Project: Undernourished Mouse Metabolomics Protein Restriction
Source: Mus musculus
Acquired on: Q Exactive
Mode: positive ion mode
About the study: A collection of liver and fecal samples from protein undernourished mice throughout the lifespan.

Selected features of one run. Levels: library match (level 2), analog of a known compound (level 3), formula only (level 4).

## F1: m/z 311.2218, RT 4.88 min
55.0181 [34] = C3H3O+
55.0544 [57] = C4H7+
57.0337 [53] = C3H5O+
67.0542 [60] = C5H7+
79.0541 [43] = C6H7+
81.0698 [70] = C6H9+
83.0854 [45] = C6H11+
91.0541 [37] = C7H7+
93.0698 [56] = C7H9+
95.0854 [52] = C7H11+
99.0803 [94] = C6H11O+
105.0697 [40] = C8H9+
107.0854 [44] = C8H11+
111.0804 [35] = C7H11O+
125.0959 [55] = C8H13O+
133.1011 [36] = C10H13+
275.2001 [100] = C18H27O2+
293.2105 [91] = C18H29O3+
Result: Composition C18H31O4+; not identified further. Confidence 1.00.

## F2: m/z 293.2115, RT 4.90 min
55.0544 [35] = C4H7+
67.0542 [63] = C5H7+
79.0541 [46] = C6H7+
81.0698 [77] = C6H9+
91.0541 [40] = C7H7+
93.0698 [56] = C7H9+
95.0491 [37] = C6H7O+
95.0854 [100] = C7H11+
105.0698 [34] = C8H9+
107.0854 [30] = C8H11+
109.0647 [34] = C7H9O+
109.1012 [35] = C8H13+
119.0854 [38] = C9H11+
123.0804 [31] = C8H11O+
133.1010 [26] = C10H13+
151.1116 [64] = C10H15O+
275.2001 [80] = C18H27O2+
293.2105 [90] = C18H29O3+ (precursor)
Result: The ion is best explained as C18H29O3+. May be an in-source fragment of F1.

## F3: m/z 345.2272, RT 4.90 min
55.0544 [15] = C4H7+
57.0337 [18] = C3H5O+
67.0543 [26] = C5H7+
79.0541 [19] = C6H7+
81.0698 [30] = C6H9+
91.0541 [14] = C7H7+
93.0698 [27] = C7H9+
95.0855 [29] = C7H11+
99.0802 [22] = C6H11O+
107.0854 [18] = C8H11+
109.0646 [16] = C7H9O+
119.0855 [15] = C9H11+
121.1011 [15] = C9H13+
123.0804 [31] = C8H11O+
149.0960 [15] = C10H13O+
273.1842 [21] = C18H25O2+
291.1950 [100] = C18H27O3+
309.2068 [14] = C18H29O4+
Result: Ion C18H33O6+, likely [M+H]+ of C18H32O6; structure open. Confidence 0.90.
Candidates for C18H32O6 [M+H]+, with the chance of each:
- delta14-10-PhytoF, CCC(O)C=CC1OC(C(O)CCCCCCCC(=O)O)CC1O, p=7%
- FA 18:2+4O, CCC(O)C1CC(O)C(C=CC(O)CCCCCCCC(=O)O)O1, p=6%
- delta10-13-PhytoF, CCC1OC(C(O)C=CC(O)CCCCCCCC(=O)O)CC1O, p=4%
- delta14-9-PhytoF, CCC(O)C=CC(O)C1CC(O)C(CCCCCCCC(=O)O)O1, p=4%
- not listed, p=79%

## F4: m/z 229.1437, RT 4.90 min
67.0543 [22] = C5H7+
69.0699 [11] = C5H9+
79.0541 [12] = C6H7+
81.0698 [44] = C6H9+
91.0541 [22] = C7H7+
93.0699 [10] = C7H9+
105.0697 [26] = C8H9+
107.0855 [9] = C8H11+
119.0854 [21] = C9H11+
121.1010 [15] = C9H13+
123.1168 [18] = C9H15+
133.1012 [11] = C10H13+
147.1167 [76] = C11H15+
157.1009 [15] = C12H13+
165.1272 [29] = C11H17O+
175.1115 [23] = C12H15O+
193.1223 [10] = C12H17O2+
229.1430 [100] = C12H21O4+ (precursor)
Result: FA 12:2;O2, C12H20O4, [M+H]+ (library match). The places of the oxygens and of any double bond are not determined.

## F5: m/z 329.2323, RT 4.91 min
55.0544 [41] = C4H7+
67.0542 [58] = C5H7+
69.0698 [42] = C5H9+
79.0541 [48] = C6H7+
81.0698 [89] = C6H9+
91.0541 [40] = C7H7+
93.0698 [62] = C7H9+
95.0854 [66] = C7H11+
99.0803 [39] = C6H11O+
105.0698 [38] = C8H9+
107.0854 [47] = C8H11+
109.1011 [33] = C8H13+
119.0853 [37] = C9H11+
121.1010 [38] = C9H13+
123.0802 [33] = C8H11O+
125.0960 [76] = C8H13O+
275.2000 [95] = C18H27O2+
293.2104 [100] = C18H29O3+
Result: Composition C18H33O5+; not identified further. Confidence 1.00.

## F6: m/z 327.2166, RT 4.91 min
55.0545 [22] = C4H7+
57.0336 [19]
67.0542 [30] = C5H7+
69.0699 [17] = C5H9+
79.0541 [28] = C6H7+
81.0698 [37] = C6H9+
91.0541 [18] = C7H7+
93.0698 [33] = C7H9+
95.0854 [28] = C7H11+
105.0698 [18] = C8H9+
107.0490 [15] = C7H7O+
107.0854 [19] = C8H11+
109.0647 [17] = C7H9O+
119.0856 [16] = C9H11+
123.0804 [29] = C8H11O+
149.0960 [18] = C10H13O+
273.1842 [31] = C18H25O2+
291.1949 [100] = C18H27O3+
Result: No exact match. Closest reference: FA 18:2;O3 ([M+H-H2O]+ 311.2217), shifted by +15.9949 (+O). Ion formula C18H31O5+. Most simply an extra oxygen (hydroxylated or oxidized form), position undetermined. The link is tentative.

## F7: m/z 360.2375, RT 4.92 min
55.0544 [48] = C4H7+
67.0542 [39] = C5H7+
69.0699 [54] = C5H9+
74.0599 [100]
81.0699 [49] = C6H9+
83.0854 [78] = C6H11+
93.0699 [52] = C7H9+
95.0854 [79] = C7H11+
105.0698 [36] = C8H9+
107.0855 [35] = C8H11+
111.0803 [35] = C7H11O+
139.0753 [37] = C8H11O2+
157.0859 [72] = C8H13O3+
175.0967 [50] = C8H15O4+
271.1692 [52] = C18H23O2+
289.1786 [94] = C18H25O3+
307.1888 [72]
325.2000 [41] = C18H29O5+
Result: Composition C18H34NO6+; not identified further. Confidence 0.99.

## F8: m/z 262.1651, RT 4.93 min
67.0542 [12]
79.0541 [9] = C6H7+
81.0698 [13]
83.0490 [12] = C5H7O+
93.0697 [13] = C7H9+
107.0854 [8] = C8H11+
111.0440 [38] = C6H7O2+
111.0804 [13] = C7H11O+
121.1010 [18] = C9H13+
135.1167 [11] = C10H15+
145.1011 [9] = C11H13+
153.1271 [11] = C10H17O+
163.1115 [28] = C11H15O+
181.1220 [32] = C11H17O2+
191.1064 [35] = C12H15O2+
209.1168 [23] = C12H17O3+
227.1275 [100] = C12H19O4+
245.1379 [27]
Result: Tentative: 4-Oxododecanedioic acid (C12H20O5, [M+NH4]+), O=C(O)CCCCCCCC(=O)CCC(=O)O, or a close isomer.
